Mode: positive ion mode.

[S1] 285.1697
285.1697 75 C15H25O5+ precursor
267.1596 14 C15H23O4+ loss of H2O
211.1331 50 C12H19O3+ loss of C3H6O2
193.1226 81 C12H17O2+ loss of C3H8O3
175.1121 23 C12H15O+
157.1015 15 C12H13+
147.1169 18 C11H15+
133.1015 12 C10H13+
131.0857 14 C10H11+
129.0703 11 C10H9+
121.1014 12 C9H13+
119.0859 22 C9H11+
111.0808 15 C7H11O+
107.0862 8 C8H11+
105.0703 21 C8H9+
95.0861 12 C7H11+
95.0498 32 C6H7O+
93.0706 19 C7H9+
91.0549 35 C7H7+
85.0291 49 C4H5O2+
83.0863 27 C6H11+
83.0498 12 C5H7O+
81.0706 28 C6H9+
81.0342 100 C5H5O+
79.0550 25 C6H7+
67.0551 28 C5H7+
57.0344 29 C3H5O+
55.0552 17 C4H7+
Annotation?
Ion C15H25O5+, likely [M+H]+ of C15H24O5; structure open. Likely class: Fatty Acyls. (p = 0.73). CE 27.5.
Structure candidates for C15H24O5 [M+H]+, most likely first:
- O=C(CCCCCCCc1ccco1)OCC(O)CO (in silico) (0.11)
- CCC=CCC1C(=O)CCC1CC(=O)OCC(O)CO (0.10)
- none of these (0.79)

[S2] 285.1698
285.1697 92 C15H25O5+ precursor
267.1592 15 C15H23O4+ loss of H2O
211.1329 55 C12H19O3+ loss of C3H6O2
193.1225 89 C12H17O2+ loss of C3H8O3
175.1120 22 C12H15O+
157.1014 20 C12H13+
149.0961 9 C10H13O+
147.1170 24 C11H15+
133.1014 13 C10H13+
131.0856 16 C10H11+
129.0700 14 C10H9+
121.1014 14 C9H13+
119.0859 26 C9H11+
111.0808 19 C7H11O+
105.0703 30 C8H9+
95.0861 15 C7H11+
95.0497 35 C6H7O+
93.0704 21 C7H9+
91.0549 36 C7H7+
85.0291 55 C4H5O2+
83.0862 34 C6H11+
83.0498 15 C5H7O+
81.0706 40 C6H9+
81.0342 100 C5H5O+
79.0549 33 C6H7+
67.0551 31 C5H7+
57.0344 33 C3H5O+
55.0552 19 C4H7+
Best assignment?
Ion C15H25O5+, likely [M+H]+ of C15H24O5; structure open. Likely class: Fatty Acyls. (p = 0.73). CE 27.5.
Structure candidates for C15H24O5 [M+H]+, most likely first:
- O=C(CCCCCCCc1ccco1)OCC(O)CO (in silico) (0.11)
- CCC=CCC1C(=O)CCC1CC(=O)OCC(O)CO (0.10)
- none of these (0.79)

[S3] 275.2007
275.2011 56 C18H27O2+ precursor
257.1900 44 C18H25O+ loss of H2O
239.1797 20 C18H23+ loss of 2 H2O
199.1484 29 C15H19+ loss of C3H8O2
183.1167 24
177.1273 20 C12H17O+ loss of C6H10O
175.1125 18 C12H15O+
173.1327 100 C13H17+
171.1171 21 C13H15+
159.1170 64 C12H15+
157.1014 43 C12H13+
145.1013 56 C11H13+
143.0856 25 C11H11+
137.0962 21 C9H13O+
135.0807 47 C9H11O+
133.1014 53 C10H13+
131.0858 47 C10H11+
121.1014 45 C9H13+
119.0859 60 C9H11+
111.0809 35 C7H11O+
109.0653 25 C7H9O+
107.0858 39 C8H11+
105.0703 44 C8H9+
95.0860 40 C7H11+
93.0705 41 C7H9+
91.0548 26 C7H7+
88.0765 19
71.0500 21 C4H7O+
What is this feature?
Composition C18H27O2+; not identified further. (p = 1.00). CE 27.5.

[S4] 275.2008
275.2006 100 C18H27O2+ precursor
257.1900 11 C18H25O+ loss of H2O
239.1797 6 C18H23+ loss of 2 H2O
173.1326 5 C13H17+
163.1120 5 C11H15O+
161.1324 4 C12H17+
159.1169 8 C12H15+
149.0961 6 C10H13O+
147.1169 15 C11H15+
145.1013 10 C11H13+
135.0807 4 C9H11O+
133.1013 33 C10H13+
131.0856 10 C10H11+
121.1015 7 C9H13+
119.0859 29 C9H11+
117.0702 8 C9H9+
109.1016 6 C8H13+
107.0860 13 C8H11+
105.0703 42 C8H9+
95.0860 11 C7H11+
93.0704 16 C7H9+
91.0548 30 C7H7+
83.0863 5 C6H11+
81.0706 19 C6H9+
79.0549 17 C6H7+
69.0707 9 C5H9+
67.0551 16 C5H7+
55.0551 10 C4H7+
Best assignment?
Composition C18H27O2+; not identified further. (p = 1.00). CE 27.5.

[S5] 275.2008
275.2007 100 C18H27O2+ precursor
257.1904 12 C18H25O+ loss of H2O
173.1327 15 C13H17+
161.1324 6 C12H17+
159.1169 14 C12H15+
157.1016 7 C12H13+
147.1169 19 C11H15+
145.1013 16 C11H13+
135.1168 7 C10H15+
135.0805 8 C9H11O+
133.1014 31 C10H13+
131.0858 15 C10H11+
121.1015 11 C9H13+
119.0859 35 C9H11+
117.0703 9 C9H9+
109.1016 6 C8H13+
109.0652 8 C7H9O+
107.0860 15 C8H11+
105.0704 45 C8H9+
95.0862 13 C7H11+
93.0705 20 C7H9+
91.0549 32 C7H7+
83.0861 6 C6H11+
81.0706 28 C6H9+
79.0550 19 C6H7+
69.0707 8 C5H9+
67.0551 19 C5H7+
55.0551 10 C4H7+
Best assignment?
Composition C18H27O2+; not identified further. (p = 1.00). CE 27.5.

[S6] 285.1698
285.1691 12 C15H25O5+ precursor
267.1591 14 C15H23O4+ loss of H2O
211.1329 11 C12H19O3+ loss of C3H6O2
193.1225 58 C12H17O2+ loss of C3H8O3
175.1119 14 C12H15O+
157.1012 8 C12H13+
149.0966 4 C10H13O+
147.1171 8 C11H15+
133.1013 4
131.0858 7 C10H11+
129.0702 8 C10H9+
121.1015 4 C9H13+
119.0859 10 C9H11+
111.0808 12 C7H11O+
107.0497 6 C7H7O+
105.0704 13 C8H9+
95.0498 26 C6H7O+
93.0705 7 C7H9+
91.0549 15 C7H7+
85.0291 10 C4H5O2+
83.0862 22 C6H11+
83.0498 6 C5H7O+
81.0707 12 C6H9+
81.0342 100 C5H5O+
79.0550 13 C6H7+
67.0551 12 C5H7+
57.0344 8 C3H5O+
55.0552 7 C4H7+
Which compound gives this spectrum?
Ion C15H25O5+, likely [M+H]+ of C15H24O5; structure open. Likely class: Fatty Acyls. (p = 0.72). CE 27.5.
Structure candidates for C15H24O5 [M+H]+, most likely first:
- O=C(CCCCCCCc1ccco1)OCC(O)CO (in silico) (0.11)
- CCC=CCC1C(=O)CCC1CC(=O)OCC(O)CO (0.10)
- none of these (0.79)

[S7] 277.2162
277.2163 100 C18H29O2+ precursor
259.2053 6
235.1695 6 C15H23O2+ loss of C3H6
221.1539 5 C14H21O2+ loss of C4H8
163.1482 7 C12H19+
161.1322 5 C12H17+
159.1170 5 C12H15+
149.1326 26 C11H17+
147.1169 9 C11H15+
135.1170 66 C10H15+
133.1015 12 C10H13+
123.1169 4 C9H15+
121.1015 46 C9H13+
119.0857 8 C9H11+
117.0700 4
109.1015 14 C8H13+
107.0860 46 C8H11+
105.0705 9 C8H9+
97.1016 5 C7H13+
95.0861 22 C7H11+
93.0705 91 C7H9+
91.0548 16 C7H7+
83.0862 7 C6H11+
81.0707 32 C6H9+
79.0549 62 C6H7+
69.0708 12 C5H9+
67.0551 28 C5H7+
55.0552 13 C4H7+
Annotation?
Composition C18H29O2+; not identified further. (p = 1.00). CE 27.5.

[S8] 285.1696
285.1694 11 C15H25O5+ precursor
267.1595 19 C15H23O4+ loss of H2O
211.1330 11 C12H19O3+ loss of C3H6O2
193.1225 58 C12H17O2+ loss of C3H8O3
175.1118 11 C12H15O+
157.1015 11 C12H13+
149.0966 4
147.1171 7 C11H15+
133.1015 4
131.0860 6 C10H11+
129.0701 7 C10H9+
121.1019 4 C9H13+
119.0859 10 C9H11+
111.0810 12 C7H11O+
107.0494 5 C7H7O+
105.0704 11 C8H9+
95.0497 27 C6H7O+
93.0705 7 C7H9+
91.0549 15 C7H7+
85.0290 7 C4H5O2+
83.0862 22 C6H11+
83.0499 6 C5H7O+
81.0705 13 C6H9+
81.0342 100 C5H5O+
79.0549 10 C6H7+
67.0551 13 C5H7+
57.0343 8 C3H5O+
55.0552 7 C4H7+
Which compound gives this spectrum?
Level 4: C15H24O5 | [M+H]+. CE 27.5.

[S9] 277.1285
259.1178 18 C12H19O6+ loss of H2O
175.0611 3
167.0349 3
157.0499 8 C7H9O4+
147.0652 4
139.0393 9 C7H7O3+
129.0549 15 C6H9O3+
123.0448 2
121.0290 3
120.0811 4
111.0445 17 C6H7O2+
103.0760 4
98.9761 2
95.0499 9 C6H7O+
93.0708 3
93.0341 5 C6H5O+
91.0550 3
85.0655 14 C5H9O+
85.0291 5 C4H5O2+
84.0816 3
84.0453 2
83.0499 13 C5H7O+
81.0708 3
70.0660 4
69.0342 6 C4H5O+
67.0551 6 C5H7+
57.0708 100 C4H9+
55.0551 3
What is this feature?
Ion C12H21O7+, likely [M+H]+ of C12H20O7; structure open. (p = 0.99). CE 27.5.

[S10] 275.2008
275.2007 100 C18H27O2+ precursor
257.1907 9 C18H25O+ loss of H2O
239.1799 6 C18H23+ loss of 2 H2O
173.1326 5 C13H17+
171.1173 3 C13H15+
161.1325 4 C12H17+
159.1169 9 C12H15+
157.1011 3 C12H13+
149.0964 5 C10H13O+
147.1170 22 C11H15+
145.1014 14 C11H13+
133.1014 43 C10H13+
131.0858 17 C10H11+
121.1016 5 C9H13+
119.0859 32 C9H11+
117.0702 11 C9H9+
109.1017 5 C8H13+
107.0859 10 C8H11+
105.0704 65 C8H9+
95.0862 11 C7H11+
93.0705 16 C7H9+
91.0549 48 C7H7+
83.0862 4 C6H11+
81.0706 18 C6H9+
79.0549 16 C6H7+
69.0707 9 C5H9+
67.0551 15 C5H7+
55.0551 15 C4H7+
Annotation?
Composition C18H27O2+; not identified further. Likely class: Fatty Acyls. (p = 1.00). CE 27.5.

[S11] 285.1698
285.1697 100 C15H25O5+ precursor
211.1329 57 C12H19O3+ loss of C3H6O2
193.1225 83 C12H17O2+ loss of C3H8O3
175.1121 27 C12H15O+
157.1013 19 C12H13+
147.1169 28 C11H15+
133.1013 18 C10H13+
131.0859 15 C10H11+
129.0703 17 C10H9+
121.1015 15 C9H13+
119.0859 29 C9H11+
111.0810 19 C7H11O+
107.0859 11 C8H11+
105.0704 36 C8H9+
95.0863 15 C7H11+
95.0497 33 C6H7O+
93.0704 22 C7H9+
91.0548 43 C7H7+
85.0291 70 C4H5O2+
83.0862 26 C6H11+
83.0497 16 C5H7O+
81.0705 43 C6H9+
81.0342 86 C5H5O+
79.0549 41 C6H7+
71.0499 10 C4H7O+
67.0551 38 C5H7+
57.0344 42 C3H5O+
55.0552 24 C4H7+
Best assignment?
Ion C15H25O5+, likely [M+H]+ of C15H24O5; structure open. Likely class: Fatty Acyls. (p = 0.73). CE 27.5.
Structure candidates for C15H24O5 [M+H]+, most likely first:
- O=C(CCCCCCCc1ccco1)OCC(O)CO (in silico) (0.11)
- CCC=CCC1C(=O)CCC1CC(=O)OCC(O)CO (0.10)
- none of these (0.79)

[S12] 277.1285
260.0919 4
259.1182 17 C12H19O6+ loss of H2O
188.0707 10
157.0497 7 C7H9O4+
147.0653 4
146.0601 8
139.0392 8 C7H7O3+
132.0808 3
129.0548 12 C6H9O3+
123.0443 4 C7H7O2+
118.0657 3
111.0445 17 C6H7O2+
107.0498 11 C7H7O+
103.0759 3
98.9759 5
97.0290 4
95.0497 11 C6H7O+
93.0705 3
93.0341 4 C6H5O+
85.0655 15 C5H9O+
85.0291 7 C4H5O2+
84.0814 4
83.0499 12 C5H7O+
81.0705 4
70.0661 8
69.0343 6 C4H5O+
67.0551 7 C5H7+
57.0708 100 C4H9+
What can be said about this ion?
Ion C12H21O7+, likely [M+H]+ of C12H20O7; structure open. (p = 0.98). CE 27.5.

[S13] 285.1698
285.1691 7 C15H25O5+ precursor
267.1591 15 C15H23O4+ loss of H2O
211.1334 9 C12H19O3+ loss of C3H6O2
193.1225 55 C12H17O2+ loss of C3H8O3
175.1121 14 C12H15O+
157.1015 11 C12H13+
149.0962 5 C10H13O+
147.1169 9 C11H15+
133.1011 4 C10H13+
131.0858 7 C10H11+
129.0702 7 C10H9+
119.0859 10 C9H11+
111.0808 11 C7H11O+
107.0495 5 C7H7O+
105.0703 11 C8H9+
95.0497 26 C6H7O+
93.0705 5 C7H9+
91.0549 14 C7H7+
85.0291 6 C4H5O2+
83.0862 21 C6H11+
83.0499 5 C5H7O+
81.0706 10 C6H9+
81.0342 100 C5H5O+
79.0549 10 C6H7+
67.0551 12 C5H7+
57.0344 7 C3H5O+
55.0551 8 C4H7+
53.0395 4
Annotation?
Ion C15H25O5+, likely [M+H]+ of C15H24O5; structure open. (p = 0.72). CE 27.5.
Structure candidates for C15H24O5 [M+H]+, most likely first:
- O=C(CCCCCCCc1ccco1)OCC(O)CO (in silico) (0.11)
- CCC=CCC1C(=O)CCC1CC(=O)OCC(O)CO (0.10)
- none of these (0.79)

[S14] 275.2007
275.2007 100 C18H27O2+ precursor
257.1901 16 C18H25O+ loss of H2O
229.1953 7 C17H25+ loss of CH2O2
161.1329 5 C12H17+
159.1170 8 C12H15+
149.0962 42 C10H13O+
147.1170 17 C11H15+
145.1013 11 C11H13+
135.0805 4 C9H11O+
133.1014 27 C10H13+
131.0856 11 C10H11+
125.0965 4 C8H13O+
121.1015 9 C9H13+
119.0858 24 C9H11+
117.0702 10 C9H9+
109.1016 14 C8H13+
107.0859 23 C8H11+
107.0496 21 C7H7O+
105.0703 34 C8H9+
95.0861 9 C7H11+
93.0705 20 C7H9+
91.0548 27 C7H7+
83.0863 5 C6H11+
81.0706 17 C6H9+
79.0549 33 C6H7+
69.0707 7 C5H9+
67.0551 23 C5H7+
55.0551 18 C4H7+
What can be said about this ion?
Composition C18H27O2+; not identified further. Likely class: Fatty Acyls. (p = 1.00). CE 27.5.

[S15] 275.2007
275.2007 100 C18H27O2+ precursor
257.1902 7 C18H25O+ loss of H2O
239.1792 3 C18H23+ loss of 2 H2O
173.1328 4 C13H17+
171.1176 3 C13H15+
161.1326 5 C12H17+
159.1171 8 C12H15+
149.0964 5 C10H13O+
147.1170 19 C11H15+
145.1013 11 C11H13+
135.1170 2 C10H15+
133.1014 28 C10H13+
131.0857 11 C10H11+
121.1015 5 C9H13+
119.0859 29 C9H11+
117.0702 8 C9H9+
109.1016 4 C8H13+
107.0860 12 C8H11+
105.0704 43 C8H9+
95.0861 9 C7H11+
93.0705 14 C7H9+
91.0548 29 C7H7+
83.0862 4 C6H11+
81.0706 15 C6H9+
79.0550 13 C6H7+
69.0707 9 C5H9+
67.0551 13 C5H7+
55.0551 11 C4H7+
Which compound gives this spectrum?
Composition C18H27O2+; not identified further. (p = 1.00). CE 27.5.

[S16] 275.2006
275.2006 100 C18H27O2+ precursor
257.1898 6 C18H25O+ loss of H2O
173.1328 4 C13H17+
159.1168 6 C12H15+
149.0963 7 C10H13O+
147.1169 9 C11H15+
145.1013 7 C11H13+
135.0805 15 C9H11O+
133.1013 24 C10H13+
131.0855 9 C10H11+
121.1013 8 C9H13+
119.0858 23 C9H11+
117.0702 7 C9H9+
109.1017 4 C8H13+
107.0859 12 C8H11+
107.0495 20 C7H7O+
105.0703 32 C8H9+
97.0653 4 C6H9O+
95.0861 13 C7H11+
93.0704 20 C7H9+
91.0548 25 C7H7+
83.0861 3 C6H11+
81.0705 15 C6H9+
79.0549 23 C6H7+
69.0707 11 C5H9+
67.0551 13 C5H7+
57.0708 4 C4H9+
55.0551 10 C4H7+
Identity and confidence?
Composition C18H27O2+; not identified further. Likely class: Fatty Acyls. (p = 1.00). CE 27.5.

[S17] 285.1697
285.1699 86 C15H25O5+ precursor
267.1590 14 C15H23O4+ loss of H2O
211.1330 65 C12H19O3+ loss of C3H6O2
193.1225 88 C12H17O2+ loss of C3H8O3
175.1122 20 C12H15O+
157.1013 15 C12H13+
147.1170 23 C11H15+
131.0860 14 C10H11+
121.1014 13 C9H13+
119.0859 23 C9H11+
111.0809 19 C7H11O+
107.0860 15 C8H11+
105.0704 24 C8H9+
97.0653 20 C6H9O+
95.0860 15 C7H11+
95.0497 36 C6H7O+
93.0705 22 C7H9+
91.0548 28 C7H7+
85.0291 51 C4H5O2+
83.0862 32 C6H11+
83.0498 17 C5H7O+
81.0705 41 C6H9+
81.0342 100 C5H5O+
79.0550 25 C6H7+
69.0706 14 C5H9+
67.0551 32 C5H7+
57.0344 30 C3H5O+
55.0551 19 C4H7+
Best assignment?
Ion C15H25O5+, likely [M+H]+ of C15H24O5; structure open. Likely class: Fatty Acyls. (p = 0.73). CE 27.5.
Structure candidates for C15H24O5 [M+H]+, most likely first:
- O=C(CCCCCCCc1ccco1)OCC(O)CO (in silico) (0.11)
- CCC=CCC1C(=O)CCC1CC(=O)OCC(O)CO (0.10)
- none of these (0.79)

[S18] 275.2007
275.2007 100 C18H27O2+ precursor
257.1901 9 C18H25O+ loss of H2O
239.1796 5 C18H23+ loss of 2 H2O
173.1322 4 C13H17+
171.1166 4 C13H15+
163.1118 3 C11H15O+
161.1328 3 C12H17+
159.1172 7 C12H15+
149.0965 4 C10H13O+
147.1169 24 C11H15+
145.1013 14 C11H13+
133.1014 35 C10H13+
131.0858 13 C10H11+
121.1014 4 C9H13+
119.0859 32 C9H11+
117.0704 8 C9H9+
109.1018 5 C8H13+
107.0859 12 C8H11+
105.0704 58 C8H9+
95.0861 10 C7H11+
93.0704 14 C7H9+
91.0549 34 C7H7+
83.0861 5 C6H11+
81.0706 14 C6H9+
79.0550 12 C6H7+
69.0707 8 C5H9+
67.0551 13 C5H7+
55.0551 12 C4H7+
Identity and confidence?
Composition C18H27O2+; not identified further. Likely class: Fatty Acyls. (p = 1.00). CE 27.5.

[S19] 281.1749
281.1748 80 C16H25O4+ precursor
263.1248 11
207.1379 19 C13H19O2+ loss of C3H6O2
189.1274 15 C13H17O+ loss of C3H8O3
171.1170 39 C13H15+
161.1326 20 C12H17+
147.1170 45 C11H15+
145.1013 16 C11H13+
133.1014 13 C10H13+
129.0702 21 C10H9+
123.0808 12 C8H11O+
119.0859 28 C9H11+
117.0702 12 C9H9+
107.0861 30 C8H11+
107.0497 12 C7H7O+
105.0704 53 C8H9+
95.0861 43 C7H11+
95.0498 25 C6H7O+
93.0705 84 C7H9+
91.0549 73 C7H7+
83.0499 39 C5H7O+
81.0706 68 C6H9+
81.0344 14 C5H5O+
79.0550 100 C6H7+
69.0708 19 C5H9+
67.0551 87 C5H7+
57.0344 28 C3H5O+
55.0551 34 C4H7+
Best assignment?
Composition C16H25O4+; not identified further. (p = 1.00). CE 27.5.

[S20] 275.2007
275.2007 100 C18H27O2+ precursor
257.1900 10 C18H25O+ loss of H2O
173.1328 4 C13H17+
161.1325 5 C12H17+
159.1170 7 C12H15+
149.0962 19 C10H13O+
147.1169 19 C11H15+
145.1012 12 C11H13+
133.1014 41 C10H13+
131.0857 15 C10H11+
121.1015 8 C9H13+
119.0859 34 C9H11+
117.0702 11 C9H9+
109.1017 9 C8H13+
107.0860 16 C8H11+
107.0495 11 C7H7O+
105.0703 69 C8H9+
97.0653 15 C6H9O+
95.0861 13 C7H11+
93.0705 21 C7H9+
91.0548 41 C7H7+
83.0863 6 C6H11+
81.0706 29 C6H9+
79.0549 27 C6H7+
69.0707 12 C5H9+
67.0551 22 C5H7+
55.0551 17 C4H7+
55.0187 11 C3H3O+
Identity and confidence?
Composition C18H27O2+; not identified further. Likely class: Fatty Acyls. (p = 1.00). CE 27.5.

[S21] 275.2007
275.2008 100 C18H27O2+ precursor
257.1902 9 C18H25O+ loss of H2O
173.1329 7 C13H17+
159.1171 8 C12H15+
149.0964 10 C10H13O+
147.1170 15 C11H15+
145.1014 11 C11H13+
133.1014 29 C10H13+
131.0858 15 C10H11+
123.0808 7 C8H11O+
121.1015 9 C9H13+
121.0652 7 C8H9O+
119.0859 27 C9H11+
117.0703 10 C9H9+
109.1017 8 C8H13+
107.0860 15 C8H11+
107.0496 9 C7H7O+
105.0704 40 C8H9+
95.0861 19 C7H11+
95.0499 5 C6H7O+
93.0705 21 C7H9+
91.0549 35 C7H7+
83.0862 6 C6H11+
81.0706 23 C6H9+
79.0550 23 C6H7+
69.0707 9 C5H9+
67.0551 24 C5H7+
55.0552 14 C4H7+
Best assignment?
Composition C18H27O2+; not identified further. (p = 1.00). CE 27.5.

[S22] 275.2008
275.2007 85 C18H27O2+ precursor
257.1904 17 C18H25O+ loss of H2O
219.1376 16 C14H19O2+ loss of C4H8
201.1273 12 C14H17O+ loss of C4H10O
191.1431 17 C13H19O+ loss of C5H8O
173.1325 26 C13H17+
163.1117 15 C11H15O+
149.0959 11 C10H13O+
145.1013 17 C11H13+
137.0962 100 C9H13O+
135.1168 12 C10H15+
133.1015 15 C10H13+
122.0729 18 C8H10O+•
121.1014 33 C9H13+
119.0858 22 C9H11+
109.1015 13 C8H13+
107.0859 19 C8H11+
107.0495 12 C7H7O+
105.0703 14 C8H9+
99.0809 24 C6H11O+
95.0862 13 C7H11+
93.0705 15 C7H9+
85.0655 45 C5H9O+
83.0498 16 C5H7O+
81.0705 12 C6H9+
79.0550 39 C6H7+
67.0551 15 C5H7+
55.0551 13 C4H7+
Annotation?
Composition C18H27O2+; not identified further. (p = 1.00). CE 27.5.
Structure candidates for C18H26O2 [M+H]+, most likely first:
- CC(=O)CCC=C(C)C=CC1C(C)=CC(=O)CC1(C)C (0.06)
- CC(=O)C=CC=C(C)C=CC1=C(C)C(O)CCC1(C)C (0.04)
- CC(=O)C=CC=C(C)C=CC12OC1(C)CCCC2(C)C (0.04)
- none of these (0.86)

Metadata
Organism listed for the study: Calystegia hederacea
Acquired on: Q Exactive
Data set: Reference metabolome of Calystegia hederacea, several tissues, redundant spectra removed
